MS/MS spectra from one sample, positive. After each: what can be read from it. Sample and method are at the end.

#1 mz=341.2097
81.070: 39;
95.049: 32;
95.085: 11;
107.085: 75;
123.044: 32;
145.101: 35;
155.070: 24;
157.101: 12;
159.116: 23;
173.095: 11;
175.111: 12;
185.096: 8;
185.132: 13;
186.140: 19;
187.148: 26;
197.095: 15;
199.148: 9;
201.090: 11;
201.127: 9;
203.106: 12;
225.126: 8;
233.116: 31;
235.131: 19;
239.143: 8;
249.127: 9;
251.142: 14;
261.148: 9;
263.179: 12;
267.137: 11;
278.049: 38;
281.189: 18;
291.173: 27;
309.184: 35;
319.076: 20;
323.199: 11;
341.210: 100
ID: Composition C22H29O3+; not identified further. Confidence 1.00. Observed at 5.2 min.
Annotated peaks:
341.210 C22H29O3+ precursor
323.199 C22H27O2+ loss of H2O
309.184 C21H25O2+ loss of CH4O
291.173 C21H23O+ loss of CH6O2
281.189 C20H25O+ loss of C2H4O2
267.137 C18H19O2+ loss of C4H10O
263.179 C20H23+ loss of C2H6O3
261.148 C16H21O3+ loss of C6H8
251.142 C18H19O+ loss of C4H10O2
239.143 C17H19O+ loss of C5H10O2
233.116 C14H17O3+ loss of C8H12
225.126 C16H17O+ loss of C6H12O2
203.106 C13H15O2+ loss of C9H14O
201.127 C14H17O+ loss of C8H12O2
201.090 C13H13O2+ loss of C9H16O
199.148 C15H19+ loss of C7H10O3
197.095 C14H13O+ loss of C8H16O2
187.148 C14H19+ loss of C8H10O3
186.140 C14H18+•
185.132 C14H17+ loss of C8H12O3
185.096 C13H13O+ loss of C9H16O2
175.111 C12H15O+ loss of C10H14O2
173.095 C12H13O+ loss of C10H16O2
159.116 C12H15+ loss of C10H14O3
157.101 C12H13+ loss of C10H16O3
155.070 C8H11O3+ loss of C14H18
145.101 C11H13+ loss of C11H16O3
123.044 C7H7O2+
107.085 C8H11+
95.085 C7H11+
95.049 C6H7O+
81.070 C6H9+

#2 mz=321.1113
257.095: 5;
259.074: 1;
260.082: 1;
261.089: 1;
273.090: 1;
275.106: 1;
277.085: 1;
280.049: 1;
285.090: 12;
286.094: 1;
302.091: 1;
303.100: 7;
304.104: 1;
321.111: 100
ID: Composition C20H17O4+; not identified further. Confidence 0.98. Observed at 4.7 min.
Annotated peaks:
321.111 C20H17O4+ precursor
303.100 C20H15O3+ loss of H2O
285.090 C20H13O2+ loss of 2 H2O
277.085 C18H13O3+ loss of C2H4O
275.106 C19H15O2+ loss of CH2O2
273.090 C19H13O2+ loss of CH4O2
259.074 C18H11O2+ loss of C2H6O2
257.095 C19H13O+ loss of CH2O2 + H2O

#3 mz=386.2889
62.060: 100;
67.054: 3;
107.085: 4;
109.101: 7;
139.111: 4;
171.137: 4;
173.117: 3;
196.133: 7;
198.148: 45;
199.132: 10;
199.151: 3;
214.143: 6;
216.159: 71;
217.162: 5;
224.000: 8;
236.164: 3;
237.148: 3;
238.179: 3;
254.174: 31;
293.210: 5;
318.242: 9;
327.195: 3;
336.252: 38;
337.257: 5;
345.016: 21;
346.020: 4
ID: Likely formula C21H39NO5 ([M+H]+, ion C21H40NO5+). Confidence 0.95. Observed at 4.9 min.
Annotated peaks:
336.252 C20H34NO3+ loss of CH6O2
318.242 C20H32NO2+ loss of CH8O3
293.210 C18H29O3+ loss of C3H11NO2
254.174 C14H24NO3+ loss of C7H16O2
216.159 C11H22NO3+ loss of C10H18O2
214.143 C11H20NO3+ loss of C10H20O2
199.132 C11H19O3+ loss of C10H21NO2
198.148 C11H20NO2+ loss of C10H20O3
196.133 C11H18NO2+ loss of C10H22O3
171.137 C10H19O2+
109.101 C8H13+
62.060 C2H8NO+

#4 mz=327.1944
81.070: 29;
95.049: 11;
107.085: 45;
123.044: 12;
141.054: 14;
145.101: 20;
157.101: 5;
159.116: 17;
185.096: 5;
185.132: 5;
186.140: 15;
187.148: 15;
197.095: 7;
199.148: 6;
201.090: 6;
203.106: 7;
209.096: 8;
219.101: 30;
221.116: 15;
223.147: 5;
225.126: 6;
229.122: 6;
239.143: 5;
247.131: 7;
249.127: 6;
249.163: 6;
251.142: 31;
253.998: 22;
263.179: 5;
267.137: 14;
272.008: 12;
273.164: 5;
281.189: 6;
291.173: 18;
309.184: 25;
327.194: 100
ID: Composition C21H27O3+; not identified further. Class: Prenol lipids. Confidence 1.00. Observed at 4.9 min.
Annotated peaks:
327.194 C21H27O3+ precursor
309.184 C21H25O2+ loss of H2O
291.173 C21H23O+ loss of 2 H2O
281.189 C20H25O+ loss of CH2O2
273.164 C21H21+ loss of 3 H2O
267.137 C18H19O2+ loss of C3H8O
263.179 C20H23+ loss of CH2O2 + H2O
251.142 C18H19O+ loss of C3H8O2
249.163 C19H21+ loss of C2H6O3
249.127 C18H17O+ loss of C3H10O2
239.143 C17H19O+ loss of C4H8O2
229.122 C15H17O2+ loss of C6H10O
225.126 C16H17O+ loss of C5H10O2
223.147 C17H19+ loss of C4H8O3
221.116 C13H17O3+ loss of C8H10
219.101 C13H15O3+ loss of C8H12
209.096 C15H13O+ loss of C6H14O2
203.106 C13H15O2+ loss of C8H12O
201.090 C13H13O2+ loss of C8H14O
199.148 C15H19+ loss of C6H8O3
197.095 C14H13O+ loss of C7H14O2
187.148 C14H19+ loss of C7H8O3
186.140 C14H18+•
185.132 C14H17+ loss of C7H10O3
185.096 C13H13O+ loss of C8H14O2
159.116 C12H15+ loss of C9H12O3
157.101 C12H13+ loss of C9H14O3
145.101 C11H13+ loss of C10H14O3
141.054 C7H9O3+ loss of C14H18
123.044 C7H7O2+
107.085 C8H11+
95.049 C6H7O+
81.070 C6H9+

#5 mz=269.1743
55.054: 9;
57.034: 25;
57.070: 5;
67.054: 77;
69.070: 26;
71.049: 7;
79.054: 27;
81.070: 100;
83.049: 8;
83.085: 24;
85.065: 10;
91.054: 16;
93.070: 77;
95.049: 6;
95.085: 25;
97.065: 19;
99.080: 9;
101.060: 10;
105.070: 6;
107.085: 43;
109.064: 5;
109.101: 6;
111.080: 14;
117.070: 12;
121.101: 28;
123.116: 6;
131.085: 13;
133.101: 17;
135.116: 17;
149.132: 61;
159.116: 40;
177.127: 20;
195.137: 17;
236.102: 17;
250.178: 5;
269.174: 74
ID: Composition C15H25O4+; not identified further. Confidence 1.00. Observed at 4.8 min.
Annotated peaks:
269.174 C15H25O4+ precursor
195.137 C12H19O2+ loss of C3H6O2
177.127 C12H17O+ loss of C3H8O3
159.116 C12H15+ loss of C3H10O4
149.132 C11H17+ loss of C4H8O4
135.116 C10H15+ loss of C5H10O4
133.101 C10H13+ loss of C5H12O4
131.085 C10H11+ loss of C5H14O4
123.116 C9H15+ loss of C6H10O4
121.101 C9H13+ loss of C6H12O4
117.070 C9H9+ loss of C6H16O4
111.080 C7H11O+ loss of C8H14O3
109.101 C8H13+ loss of C7H12O4
109.064 C7H9O+ loss of C8H16O3
107.085 C8H11+ loss of C7H14O4
105.070 C8H9+ loss of C7H16O4
101.060 C5H9O2+ loss of C10H16O2
99.080 C6H11O+ loss of C9H14O3
97.065 C6H9O+ loss of C9H16O3
95.085 C7H11+ loss of C8H14O4
95.049 C6H7O+ loss of C9H18O3
93.070 C7H9+ loss of C8H16O4
91.054 C7H7+ loss of C8H18O4
85.065 C5H9O+ loss of C10H16O3
83.085 C6H11+ loss of C9H14O4
83.049 C5H7O+ loss of C10H18O3
81.070 C6H9+ loss of C9H16O4
79.054 C6H7+ loss of C9H18O4
71.049 C4H7O+ loss of C11H18O3
69.070 C5H9+
67.054 C5H7+
57.070 C4H9+
57.034 C3H5O+
55.054 C4H7+

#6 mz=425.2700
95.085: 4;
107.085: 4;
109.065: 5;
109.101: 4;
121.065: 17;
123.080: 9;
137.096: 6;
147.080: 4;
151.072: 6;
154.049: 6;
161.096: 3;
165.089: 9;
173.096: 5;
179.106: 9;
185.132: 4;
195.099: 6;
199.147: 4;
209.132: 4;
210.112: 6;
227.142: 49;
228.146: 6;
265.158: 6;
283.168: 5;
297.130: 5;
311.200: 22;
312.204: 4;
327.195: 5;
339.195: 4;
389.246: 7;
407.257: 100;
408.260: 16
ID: Composition C27H37O4+; not identified further. Confidence 0.93. Observed at 4.7 min.
Annotated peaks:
407.257 C27H35O3+ loss of H2O
389.246 C27H33O2+ loss of 2 H2O
339.195 C22H27O3+ loss of C5H10O
327.195 C21H27O3+ loss of C6H10O
311.200 C21H27O2+ loss of C6H10O2
283.168 C19H23O2+ loss of C8H14O2
265.158 C19H21O+ loss of C8H16O3
227.142 C16H19O+ loss of C11H18O3
209.132 C16H17+
185.132 C14H17+
179.106 C11H15O2+
173.096 C12H13O+
137.096 C9H13O+
123.080 C8H11O+
121.065 C8H9O+
109.101 C8H13+
109.065 C7H9O+

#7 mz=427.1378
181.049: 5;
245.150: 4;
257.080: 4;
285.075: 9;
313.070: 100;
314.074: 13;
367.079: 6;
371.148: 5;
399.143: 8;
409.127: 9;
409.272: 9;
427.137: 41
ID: Likely formula C23H22O8 ([M+H]+, ion C23H23O8+). Confidence 0.92. Observed at 5.1 min.
Annotated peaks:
427.137 C23H23O8+ precursor
409.127 C23H21O7+ loss of H2O
399.143 C22H23O7+ loss of CO
371.148 C21H23O6+ loss of C2O2
367.079 C20H15O7+ loss of C3H8O
313.070 C17H13O6+ loss of C6H10O2
285.075 C16H13O5+ loss of C7H10O3
257.080 C15H13O4+ loss of C8H10O4
181.049 C9H9O4+

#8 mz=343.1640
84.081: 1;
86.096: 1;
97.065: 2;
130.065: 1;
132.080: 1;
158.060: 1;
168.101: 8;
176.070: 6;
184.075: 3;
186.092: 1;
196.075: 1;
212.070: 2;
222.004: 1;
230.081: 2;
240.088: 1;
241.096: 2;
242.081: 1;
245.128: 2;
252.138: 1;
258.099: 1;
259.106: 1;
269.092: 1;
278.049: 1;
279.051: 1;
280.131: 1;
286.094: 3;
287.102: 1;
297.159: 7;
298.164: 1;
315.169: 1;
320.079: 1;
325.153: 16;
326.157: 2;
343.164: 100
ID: Likely formula C19H22N2O4 ([M+H]+, ion C19H23N2O4+). Confidence 0.95. Observed at 4.7 min.
Annotated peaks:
343.164 C19H23N2O4+ precursor
325.153 C19H21N2O3+ loss of H2O
315.169 C18H23N2O3+ loss of CO
297.159 C18H21N2O2+ loss of CH2O2
287.102 C15H15N2O4+ loss of C4H8
286.094 C15H14N2O4+•
269.092 C15H13N2O3+ loss of C4H10O
259.106 C14H15N2O3+ loss of C5H8O
245.128 C14H17N2O2+ loss of C5H6O2
242.081 C14H12NO3+ loss of C5H11NO
241.096 C14H13N2O2+ loss of C5H10O2
230.081 C13H12NO3+ loss of C6H11NO
212.070 C13H10NO2+ loss of C6H13NO2
184.075 C12H10NO+ loss of C7H13NO3
176.070 C10H10NO2+ loss of C9H13NO2
168.101 C9H14NO2+ loss of C10H9NO2
158.060 C10H8NO+ loss of C9H15NO3
132.080 C9H10N+
130.065 C9H8N+
97.065 C6H9O+
84.081 C5H10N+

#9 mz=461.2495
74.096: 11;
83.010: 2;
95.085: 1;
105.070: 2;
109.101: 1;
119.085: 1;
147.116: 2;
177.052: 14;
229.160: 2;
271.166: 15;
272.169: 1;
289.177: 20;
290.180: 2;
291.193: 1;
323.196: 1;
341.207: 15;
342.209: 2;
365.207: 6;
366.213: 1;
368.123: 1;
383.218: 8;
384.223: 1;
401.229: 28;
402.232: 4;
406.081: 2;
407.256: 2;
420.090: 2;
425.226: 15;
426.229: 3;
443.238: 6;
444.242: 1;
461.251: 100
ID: Likely formula C24H38O7 ([M+Na]+, ion C24H38NaO7+). Class: Prenol lipids. Confidence 0.97. Observed at 5.3 min.
Annotated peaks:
461.251 C24H38NaO7+ precursor
443.238 C24H36NaO6+ loss of H2O
401.229 C22H34NaO5+ loss of C2H4O2
383.218 C22H32NaO4+ loss of C2H6O3
341.207 C20H30NaO3+ loss of C4H8O4
323.196 C20H28NaO2+ loss of C4H10O5
289.177 C16H26NaO3+ loss of C8H12O4
271.166 C16H24NaO2+ loss of C8H14O5
177.052 C8H10NaO3+
147.116 C11H15+
109.101 C8H13+
105.070 C8H9+
83.010 C2H4NaO2+

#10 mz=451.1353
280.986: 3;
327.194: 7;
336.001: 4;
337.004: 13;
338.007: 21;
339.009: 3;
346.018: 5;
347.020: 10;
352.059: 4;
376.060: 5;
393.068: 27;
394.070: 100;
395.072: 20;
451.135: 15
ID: Unassigned. Observed at 4.9 min.

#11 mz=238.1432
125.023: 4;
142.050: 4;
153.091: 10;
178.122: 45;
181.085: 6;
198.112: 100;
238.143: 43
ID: Composition C13H20NO3+; not identified further. Confidence 1.00. Observed at 4.9 min.
Annotated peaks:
238.143 C13H20NO3+ precursor
198.112 C10H16NO3+ loss of C3H4
181.085 C10H13O3+ loss of C3H7N
178.122 C11H16NO+ loss of C2H4O2
153.091 C9H13O2+ loss of C4H7NO

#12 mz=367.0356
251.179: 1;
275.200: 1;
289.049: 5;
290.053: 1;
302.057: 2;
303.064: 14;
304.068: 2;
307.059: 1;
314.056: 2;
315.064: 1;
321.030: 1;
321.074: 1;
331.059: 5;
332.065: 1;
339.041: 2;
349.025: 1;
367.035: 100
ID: Composition C20H12ClO5+; not identified further. Confidence 0.97. Observed at 5.0 min.
Annotated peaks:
367.035 C20H12ClO5+ precursor
349.025 C20H10ClO4+ loss of H2O
339.041 C19H12ClO4+ loss of CO
331.059 C20H11O5+ loss of HCl
321.030 C19H10ClO3+ loss of CH2O2
315.064 C20H11O4+ loss of HClO
307.059 C18H11O5+ loss of C2HCl
303.064 C19H11O4+ loss of CHClO
302.057 C19H10O4+•

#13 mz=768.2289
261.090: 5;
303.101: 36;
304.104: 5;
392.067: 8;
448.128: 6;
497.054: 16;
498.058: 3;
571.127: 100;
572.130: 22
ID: Unknown. Observed at 4.8 min.

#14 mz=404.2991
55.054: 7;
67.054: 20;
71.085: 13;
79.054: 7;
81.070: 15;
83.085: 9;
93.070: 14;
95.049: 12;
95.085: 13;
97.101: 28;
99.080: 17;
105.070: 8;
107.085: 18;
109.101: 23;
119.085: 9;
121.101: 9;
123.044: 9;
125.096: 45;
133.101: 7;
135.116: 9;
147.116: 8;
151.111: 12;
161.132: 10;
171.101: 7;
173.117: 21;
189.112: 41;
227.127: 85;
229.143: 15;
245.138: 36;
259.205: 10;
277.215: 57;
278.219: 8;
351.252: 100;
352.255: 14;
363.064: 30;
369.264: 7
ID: Likely formula C21H38O6 ([M+NH4]+, ion C21H42NO6+). Confidence 0.98. Observed at 5.2 min.
Annotated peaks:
369.264 C21H37O5+ loss of H2O + NH3
351.252 C21H35O4+ loss of 2 H2O + NH3
277.215 C18H29O2+ loss of C3H13NO4
259.205 C18H27O+ loss of C3H15NO5
245.138 C12H21O5+ loss of C9H21NO
229.143 C12H21O4+ loss of C9H21NO2
189.112 C9H17O4+
173.117 C9H17O3+
171.101 C9H15O3+
161.132 C12H17+
151.111 C10H15O+
147.116 C11H15+
135.116 C10H15+
133.101 C10H13+
125.096 C8H13O+
123.044 C7H7O2+
121.101 C9H13+
119.085 C9H11+
109.101 C8H13+
107.085 C8H11+
105.070 C8H9+
99.080 C6H11O+
97.101 C7H13+
95.085 C7H11+
95.049 C6H7O+
93.070 C7H9+
83.085 C6H11+
81.070 C6H9+
79.054 C6H7+
71.085 C5H11+
67.054 C5H7+
55.054 C4H7+

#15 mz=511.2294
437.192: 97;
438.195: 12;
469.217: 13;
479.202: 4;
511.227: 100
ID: Composition C27H36NaO8+; not identified further. Confidence 0.95. Observed at 4.8 min.
Annotated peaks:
511.227 C27H36NaO8+ precursor
469.217 C25H34NaO7+ loss of C2H2O
437.192 C24H30NaO6+ loss of C3H6O2

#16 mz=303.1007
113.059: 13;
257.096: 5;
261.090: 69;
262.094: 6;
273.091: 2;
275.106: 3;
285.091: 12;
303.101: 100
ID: Composition C20H15O3+; not identified further. Confidence 1.00. Observed at 4.8 min.
Annotated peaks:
303.101 C20H15O3+ precursor
285.091 C20H13O2+ loss of H2O
261.090 C18H13O2+ loss of C2H2O
257.096 C19H13O+ loss of CH2O2

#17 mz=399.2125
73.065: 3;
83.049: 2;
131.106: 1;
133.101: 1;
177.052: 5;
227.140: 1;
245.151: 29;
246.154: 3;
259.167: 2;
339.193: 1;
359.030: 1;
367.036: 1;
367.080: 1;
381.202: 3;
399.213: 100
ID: Likely formula C22H32O5 ([M+Na]+, ion C22H32NaO5+). Confidence 0.92. Observed at 4.8 min.
Annotated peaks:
399.213 C22H32NaO5+ precursor
381.202 C22H30NaO4+ loss of H2O
259.167 C15H24NaO2+ loss of C7H8O3
245.151 C14H22NaO2+ loss of C8H10O3
227.140 C14H20NaO+ loss of C8H12O4
177.052 C8H10NaO3+
83.049 C5H7O+
73.065 C4H9O+

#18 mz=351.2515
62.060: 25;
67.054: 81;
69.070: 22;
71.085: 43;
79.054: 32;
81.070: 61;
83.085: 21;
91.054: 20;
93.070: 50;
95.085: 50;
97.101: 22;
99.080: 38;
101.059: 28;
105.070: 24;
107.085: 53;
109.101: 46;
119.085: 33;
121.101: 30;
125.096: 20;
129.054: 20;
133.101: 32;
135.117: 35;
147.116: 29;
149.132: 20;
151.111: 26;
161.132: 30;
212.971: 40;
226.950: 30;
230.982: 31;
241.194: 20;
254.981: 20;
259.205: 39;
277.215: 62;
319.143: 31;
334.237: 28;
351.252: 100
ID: Composition C21H35O4+; not identified further. Confidence 1.00. Observed at 5.3 min.
Annotated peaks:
351.252 C21H35O4+ precursor
277.215 C18H29O2+ loss of C3H6O2
259.205 C18H27O+ loss of C3H8O3
241.194 C18H25+ loss of C3H10O4
161.132 C12H17+ loss of C9H18O4
151.111 C10H15O+
149.132 C11H17+
147.116 C11H15+
135.117 C10H15+
133.101 C10H13+
129.054 C6H9O3+
125.096 C8H13O+
121.101 C9H13+
119.085 C9H11+
109.101 C8H13+
107.085 C8H11+
105.070 C8H9+
101.059 C5H9O2+
99.080 C6H11O+
97.101 C7H13+
95.085 C7H11+
93.070 C7H9+
91.054 C7H7+
83.085 C6H11+
81.070 C6H9+
79.054 C6H7+
71.085 C5H11+
69.070 C5H9+
67.054 C5H7+

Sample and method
Instrument: Q Exactive
Sample metadata: extract: ethyl acetate; method: C18 reverse phase, positive ESI, Q Exactive; run type: standard; material: altertoxin II
Dataset: Chemical and Genetic Fungal Diversity
Accession: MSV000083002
